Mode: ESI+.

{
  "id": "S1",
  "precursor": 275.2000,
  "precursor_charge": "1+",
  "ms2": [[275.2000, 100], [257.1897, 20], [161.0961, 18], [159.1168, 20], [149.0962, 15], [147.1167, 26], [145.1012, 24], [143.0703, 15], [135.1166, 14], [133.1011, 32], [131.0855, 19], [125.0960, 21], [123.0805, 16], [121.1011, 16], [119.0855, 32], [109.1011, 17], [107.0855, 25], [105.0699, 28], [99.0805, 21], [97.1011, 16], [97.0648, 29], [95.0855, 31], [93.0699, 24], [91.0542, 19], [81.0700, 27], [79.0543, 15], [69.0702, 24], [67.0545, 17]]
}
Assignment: Ion formula C18H27O2+; adduct and structure open. Class: Fatty Acyls. RT = 3.0 min

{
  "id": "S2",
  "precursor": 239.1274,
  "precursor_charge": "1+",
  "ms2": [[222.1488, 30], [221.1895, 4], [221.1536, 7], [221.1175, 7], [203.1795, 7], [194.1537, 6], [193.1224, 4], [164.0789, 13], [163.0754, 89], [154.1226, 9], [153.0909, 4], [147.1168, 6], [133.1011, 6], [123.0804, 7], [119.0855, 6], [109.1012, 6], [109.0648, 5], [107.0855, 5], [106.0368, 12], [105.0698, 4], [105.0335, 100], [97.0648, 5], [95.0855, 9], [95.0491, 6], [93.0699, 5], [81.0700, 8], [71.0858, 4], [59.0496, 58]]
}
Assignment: Likely formula C13H18O4 ([M+H]+, ion C13H19O4+). Class: Benzene and substituted derivatives. RT = 3.0 min.
Structure candidates for C13H18O4 [M+H]+, most likely first: 1-(2-hydroxypropoxy)propan-2-yl benzoate, CC(O)COCC(C)OC(=O)c1ccccc1: 0.10; none of these: 0.90

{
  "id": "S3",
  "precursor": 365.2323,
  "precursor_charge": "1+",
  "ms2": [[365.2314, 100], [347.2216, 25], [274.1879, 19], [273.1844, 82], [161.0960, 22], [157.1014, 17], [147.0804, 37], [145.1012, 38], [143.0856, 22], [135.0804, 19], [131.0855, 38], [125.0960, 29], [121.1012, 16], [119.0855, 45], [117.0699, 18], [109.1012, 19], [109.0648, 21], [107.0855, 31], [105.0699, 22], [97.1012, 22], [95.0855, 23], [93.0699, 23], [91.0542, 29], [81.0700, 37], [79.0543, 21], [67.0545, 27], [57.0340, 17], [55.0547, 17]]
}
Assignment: Ion formula C21H33O5+; adduct and structure open. RT = 3.0 min

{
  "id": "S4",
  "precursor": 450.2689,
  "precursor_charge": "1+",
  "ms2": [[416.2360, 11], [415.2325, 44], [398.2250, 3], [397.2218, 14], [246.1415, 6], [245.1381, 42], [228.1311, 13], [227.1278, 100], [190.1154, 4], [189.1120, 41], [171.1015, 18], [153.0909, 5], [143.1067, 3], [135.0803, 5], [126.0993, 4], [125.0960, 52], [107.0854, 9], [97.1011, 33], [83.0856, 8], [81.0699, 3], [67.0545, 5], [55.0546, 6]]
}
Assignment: Best ion formula, uncertain: C21H40NO9+. RT = 3.0 min

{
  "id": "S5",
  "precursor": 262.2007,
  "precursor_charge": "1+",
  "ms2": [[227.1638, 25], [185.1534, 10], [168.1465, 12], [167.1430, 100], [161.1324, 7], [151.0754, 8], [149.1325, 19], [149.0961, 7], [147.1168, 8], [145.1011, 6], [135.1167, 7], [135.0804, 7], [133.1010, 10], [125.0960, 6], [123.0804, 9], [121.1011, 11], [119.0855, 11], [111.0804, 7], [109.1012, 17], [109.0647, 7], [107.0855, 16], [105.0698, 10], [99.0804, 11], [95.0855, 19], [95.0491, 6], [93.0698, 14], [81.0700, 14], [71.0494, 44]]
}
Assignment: Likely formula C13H24O4 ([M+NH4]+, ion C13H28NO4+). RT = 3.0 min

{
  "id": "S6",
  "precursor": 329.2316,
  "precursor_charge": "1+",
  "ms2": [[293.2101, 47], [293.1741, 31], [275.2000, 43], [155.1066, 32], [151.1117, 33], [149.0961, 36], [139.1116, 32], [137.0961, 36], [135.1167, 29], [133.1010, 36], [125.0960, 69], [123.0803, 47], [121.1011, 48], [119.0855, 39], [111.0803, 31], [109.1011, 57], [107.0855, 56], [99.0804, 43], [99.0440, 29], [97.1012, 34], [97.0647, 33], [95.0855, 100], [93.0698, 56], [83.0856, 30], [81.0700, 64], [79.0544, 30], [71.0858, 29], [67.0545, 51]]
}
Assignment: Ion formula C18H33O5+; adduct and structure open. RT = 3.0 min

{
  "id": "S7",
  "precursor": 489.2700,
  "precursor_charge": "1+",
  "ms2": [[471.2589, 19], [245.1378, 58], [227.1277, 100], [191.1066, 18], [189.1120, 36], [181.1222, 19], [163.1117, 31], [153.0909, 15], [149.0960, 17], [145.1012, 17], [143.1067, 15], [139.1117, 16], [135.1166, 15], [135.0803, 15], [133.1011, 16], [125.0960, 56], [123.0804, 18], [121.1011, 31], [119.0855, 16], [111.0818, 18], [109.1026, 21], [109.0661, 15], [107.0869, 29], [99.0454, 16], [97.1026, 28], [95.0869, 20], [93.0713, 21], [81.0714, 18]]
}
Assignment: Ion formula C24H41O10+; adduct and structure open. RT = 3.1 min

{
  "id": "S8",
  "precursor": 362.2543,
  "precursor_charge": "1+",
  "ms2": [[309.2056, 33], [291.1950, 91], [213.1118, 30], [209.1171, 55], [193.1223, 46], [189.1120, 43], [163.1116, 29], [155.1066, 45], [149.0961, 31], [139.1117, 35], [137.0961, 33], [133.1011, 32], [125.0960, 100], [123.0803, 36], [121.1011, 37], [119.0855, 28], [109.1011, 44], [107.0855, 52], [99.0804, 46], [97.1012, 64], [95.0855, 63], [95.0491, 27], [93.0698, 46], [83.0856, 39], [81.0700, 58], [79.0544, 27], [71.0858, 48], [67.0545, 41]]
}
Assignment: Likely formula C18H32O6 ([M+NH4]+, ion C18H36NO6+). RT = 3.1 min

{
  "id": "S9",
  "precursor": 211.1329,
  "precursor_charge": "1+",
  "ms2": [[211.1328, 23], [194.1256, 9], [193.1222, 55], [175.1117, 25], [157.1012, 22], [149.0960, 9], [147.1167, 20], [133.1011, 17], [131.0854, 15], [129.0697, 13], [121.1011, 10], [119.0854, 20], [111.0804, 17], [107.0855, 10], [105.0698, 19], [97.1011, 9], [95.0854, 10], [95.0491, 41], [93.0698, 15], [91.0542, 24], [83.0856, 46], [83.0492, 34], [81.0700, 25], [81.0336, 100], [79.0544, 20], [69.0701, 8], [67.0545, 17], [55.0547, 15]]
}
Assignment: Ion formula C12H19O3+; adduct and structure open. RT = 3.1 min

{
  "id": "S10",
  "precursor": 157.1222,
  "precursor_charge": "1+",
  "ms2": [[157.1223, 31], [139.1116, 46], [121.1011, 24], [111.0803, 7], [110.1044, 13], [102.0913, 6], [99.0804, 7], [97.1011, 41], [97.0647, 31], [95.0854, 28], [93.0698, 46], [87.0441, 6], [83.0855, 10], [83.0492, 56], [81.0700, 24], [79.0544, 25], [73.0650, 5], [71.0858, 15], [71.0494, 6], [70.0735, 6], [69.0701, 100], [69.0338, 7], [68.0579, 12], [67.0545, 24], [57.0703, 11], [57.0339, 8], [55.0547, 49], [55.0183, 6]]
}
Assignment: Likely formula C9H16O2 ([M+H]+, ion C9H17O2+). Class: Lactones. RT = 3.1 min.
Structure candidates for C9H16O2 [M+H]+, most likely first: Delta-nonalactone, CCCCC1CCCC(=O)O1: 0.14; -Nonanolactone, CCCCCC1CCC(=O)O1: 0.14; 3-Methyl-4-octanolide, CCCCC1OC(=O)CC1C: 0.05; 4-Hydroxynonenal, CCCCCC(O)C=CC=O: 0.03; none of these: 0.64

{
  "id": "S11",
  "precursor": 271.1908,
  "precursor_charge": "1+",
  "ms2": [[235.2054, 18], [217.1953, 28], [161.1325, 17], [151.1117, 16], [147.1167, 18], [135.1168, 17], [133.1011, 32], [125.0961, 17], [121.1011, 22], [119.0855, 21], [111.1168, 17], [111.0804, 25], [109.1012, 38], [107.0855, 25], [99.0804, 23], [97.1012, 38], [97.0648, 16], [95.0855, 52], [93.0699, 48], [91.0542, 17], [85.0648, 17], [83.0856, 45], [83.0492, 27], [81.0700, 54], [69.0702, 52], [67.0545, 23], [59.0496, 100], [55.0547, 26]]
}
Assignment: Likely formula C15H26O4 ([M+H]+, ion C15H27O4+). RT = 3.1 min

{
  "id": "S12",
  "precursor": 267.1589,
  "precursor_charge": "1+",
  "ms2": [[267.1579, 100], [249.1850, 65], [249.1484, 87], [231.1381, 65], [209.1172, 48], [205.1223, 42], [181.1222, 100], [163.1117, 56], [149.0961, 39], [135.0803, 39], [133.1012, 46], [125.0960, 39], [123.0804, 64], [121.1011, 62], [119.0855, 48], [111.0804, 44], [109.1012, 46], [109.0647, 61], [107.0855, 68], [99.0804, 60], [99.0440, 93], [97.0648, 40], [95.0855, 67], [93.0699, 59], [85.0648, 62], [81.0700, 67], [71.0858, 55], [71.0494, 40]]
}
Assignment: Ion formula C15H23O4+; adduct and structure open. RT = 3.1 min.
Structure candidates, most likely first: CC1=COC2OC3(C)CCC4C(C)CCC1C24OO3 as [M+H]+: 0.18; Dihydroartemisinin, CC1CCC2C(C)C(O)OC3OC4(C)CCC1C32OO4 as [M+H-H2O]+: 0.08; none of these: 0.74

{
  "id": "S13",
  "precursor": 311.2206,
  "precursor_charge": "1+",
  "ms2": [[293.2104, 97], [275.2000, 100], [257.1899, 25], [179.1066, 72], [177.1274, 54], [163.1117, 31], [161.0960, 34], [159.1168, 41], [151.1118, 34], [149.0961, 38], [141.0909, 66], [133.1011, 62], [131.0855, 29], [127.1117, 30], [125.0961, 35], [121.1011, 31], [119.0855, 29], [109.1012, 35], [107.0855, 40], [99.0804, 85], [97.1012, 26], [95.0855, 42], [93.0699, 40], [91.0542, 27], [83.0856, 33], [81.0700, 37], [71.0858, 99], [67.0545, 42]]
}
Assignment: Ion formula C18H31O4+; adduct and structure open. RT = 3.2 min

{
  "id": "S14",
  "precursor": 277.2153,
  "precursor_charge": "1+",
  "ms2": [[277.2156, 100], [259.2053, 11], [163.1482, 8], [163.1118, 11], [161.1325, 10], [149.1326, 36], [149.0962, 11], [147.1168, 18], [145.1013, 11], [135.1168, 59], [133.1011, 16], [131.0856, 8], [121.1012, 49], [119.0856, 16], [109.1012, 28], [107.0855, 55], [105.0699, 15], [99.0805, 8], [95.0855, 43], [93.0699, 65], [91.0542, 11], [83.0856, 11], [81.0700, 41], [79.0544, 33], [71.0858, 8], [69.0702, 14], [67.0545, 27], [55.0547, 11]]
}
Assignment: Ion formula C18H29O2+; adduct and structure open. Class: Fatty Acyls. RT = 3.2 min

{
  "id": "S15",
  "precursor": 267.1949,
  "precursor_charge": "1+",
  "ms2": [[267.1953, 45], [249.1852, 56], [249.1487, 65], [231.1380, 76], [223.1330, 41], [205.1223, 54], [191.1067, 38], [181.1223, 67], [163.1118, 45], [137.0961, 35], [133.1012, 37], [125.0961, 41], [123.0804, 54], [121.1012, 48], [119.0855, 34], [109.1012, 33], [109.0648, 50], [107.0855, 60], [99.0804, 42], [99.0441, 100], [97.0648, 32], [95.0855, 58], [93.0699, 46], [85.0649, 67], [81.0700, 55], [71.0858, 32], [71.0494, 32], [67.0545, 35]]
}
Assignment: Ion formula C16H27O3+; adduct and structure open. RT = 3.2 min

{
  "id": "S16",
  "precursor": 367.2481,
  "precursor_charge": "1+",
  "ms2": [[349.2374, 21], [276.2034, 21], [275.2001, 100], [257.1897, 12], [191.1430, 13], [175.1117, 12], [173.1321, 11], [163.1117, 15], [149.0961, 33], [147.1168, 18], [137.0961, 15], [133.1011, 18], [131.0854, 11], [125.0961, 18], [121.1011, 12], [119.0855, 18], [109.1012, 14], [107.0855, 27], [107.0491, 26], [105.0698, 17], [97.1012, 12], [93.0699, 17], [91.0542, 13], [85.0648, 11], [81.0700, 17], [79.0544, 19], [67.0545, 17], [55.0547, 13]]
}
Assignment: Ion formula C21H35O5+; adduct and structure open. RT = 3.2 min

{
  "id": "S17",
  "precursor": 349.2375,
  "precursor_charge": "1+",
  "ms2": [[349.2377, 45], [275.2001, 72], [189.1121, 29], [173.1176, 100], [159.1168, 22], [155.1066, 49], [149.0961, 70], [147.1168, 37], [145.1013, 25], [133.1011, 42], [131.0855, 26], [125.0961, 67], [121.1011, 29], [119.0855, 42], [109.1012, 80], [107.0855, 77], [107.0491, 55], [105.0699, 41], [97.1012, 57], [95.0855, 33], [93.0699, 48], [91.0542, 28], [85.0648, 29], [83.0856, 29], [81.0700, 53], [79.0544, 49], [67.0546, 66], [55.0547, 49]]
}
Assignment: Ion formula C21H33O4+; adduct and structure open. RT = 3.2 min

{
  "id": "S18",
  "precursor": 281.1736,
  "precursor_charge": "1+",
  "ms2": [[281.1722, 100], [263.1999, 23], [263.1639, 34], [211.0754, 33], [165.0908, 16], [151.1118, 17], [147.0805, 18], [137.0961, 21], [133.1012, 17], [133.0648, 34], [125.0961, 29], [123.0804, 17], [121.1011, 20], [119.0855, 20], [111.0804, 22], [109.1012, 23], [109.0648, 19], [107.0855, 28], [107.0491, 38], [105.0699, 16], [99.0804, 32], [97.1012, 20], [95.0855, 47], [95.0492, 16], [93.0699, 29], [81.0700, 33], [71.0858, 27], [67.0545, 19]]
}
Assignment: Best ion formula, uncertain: C16H25O4+. RT = 3.2 min

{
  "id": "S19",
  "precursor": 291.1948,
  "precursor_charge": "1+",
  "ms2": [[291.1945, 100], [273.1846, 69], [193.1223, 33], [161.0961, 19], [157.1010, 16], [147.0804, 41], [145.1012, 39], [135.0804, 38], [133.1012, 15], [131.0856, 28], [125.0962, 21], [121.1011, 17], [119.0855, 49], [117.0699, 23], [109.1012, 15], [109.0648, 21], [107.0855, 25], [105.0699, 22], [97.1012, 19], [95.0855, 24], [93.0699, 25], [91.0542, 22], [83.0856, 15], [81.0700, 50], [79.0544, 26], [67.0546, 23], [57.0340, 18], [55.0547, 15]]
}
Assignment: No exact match. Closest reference: FA 18:2;O3 ([M+H-2H2O]+ 293.2111), shifted by -2.0157 (-H2). 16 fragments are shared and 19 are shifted. That gives C18H27O3+. The scaffold is a hypothesis. RT = 3.2 min

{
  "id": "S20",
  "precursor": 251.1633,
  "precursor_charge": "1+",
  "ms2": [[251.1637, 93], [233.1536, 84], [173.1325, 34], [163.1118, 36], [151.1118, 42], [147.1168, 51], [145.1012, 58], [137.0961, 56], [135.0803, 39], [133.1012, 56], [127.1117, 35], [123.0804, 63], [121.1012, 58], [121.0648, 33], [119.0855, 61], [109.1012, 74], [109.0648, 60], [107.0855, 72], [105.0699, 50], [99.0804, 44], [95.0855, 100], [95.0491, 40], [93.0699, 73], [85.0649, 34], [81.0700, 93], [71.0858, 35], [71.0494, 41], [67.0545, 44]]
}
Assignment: Ion formula C15H23O3+; adduct and structure open. RT = 3.3 min

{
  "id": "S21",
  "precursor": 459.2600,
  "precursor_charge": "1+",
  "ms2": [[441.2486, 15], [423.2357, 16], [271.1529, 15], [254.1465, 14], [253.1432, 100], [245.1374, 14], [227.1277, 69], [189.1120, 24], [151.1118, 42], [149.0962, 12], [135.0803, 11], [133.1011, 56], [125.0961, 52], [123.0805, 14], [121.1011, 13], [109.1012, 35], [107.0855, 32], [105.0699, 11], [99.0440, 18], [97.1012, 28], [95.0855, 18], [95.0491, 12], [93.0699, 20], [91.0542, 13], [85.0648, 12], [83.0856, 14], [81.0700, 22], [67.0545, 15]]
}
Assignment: Ion formula C23H39O9+; adduct and structure open. RT = 3.3 min

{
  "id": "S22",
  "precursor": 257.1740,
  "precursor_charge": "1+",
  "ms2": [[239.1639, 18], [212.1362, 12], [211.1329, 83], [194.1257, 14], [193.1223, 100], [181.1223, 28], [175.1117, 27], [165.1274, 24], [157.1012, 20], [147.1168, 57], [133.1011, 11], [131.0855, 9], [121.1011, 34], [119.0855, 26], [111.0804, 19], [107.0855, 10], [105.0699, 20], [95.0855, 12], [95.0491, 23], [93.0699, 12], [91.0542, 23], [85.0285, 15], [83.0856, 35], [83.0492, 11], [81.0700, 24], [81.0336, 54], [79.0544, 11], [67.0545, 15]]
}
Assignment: Likely formula C14H24O4 ([M+H]+, ion C14H25O4+). RT = 3.3 min

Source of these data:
Organism: Homo sapiens
Instrument: Q Exactive
Study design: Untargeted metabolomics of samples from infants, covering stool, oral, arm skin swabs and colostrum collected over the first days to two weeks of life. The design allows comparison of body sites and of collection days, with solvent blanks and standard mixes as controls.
Run details: material: oral cavity swab; extract: ethanol-water (9:1); method: C18 reverse phase, positive ESI, Q Exactive; time: day 6
Repository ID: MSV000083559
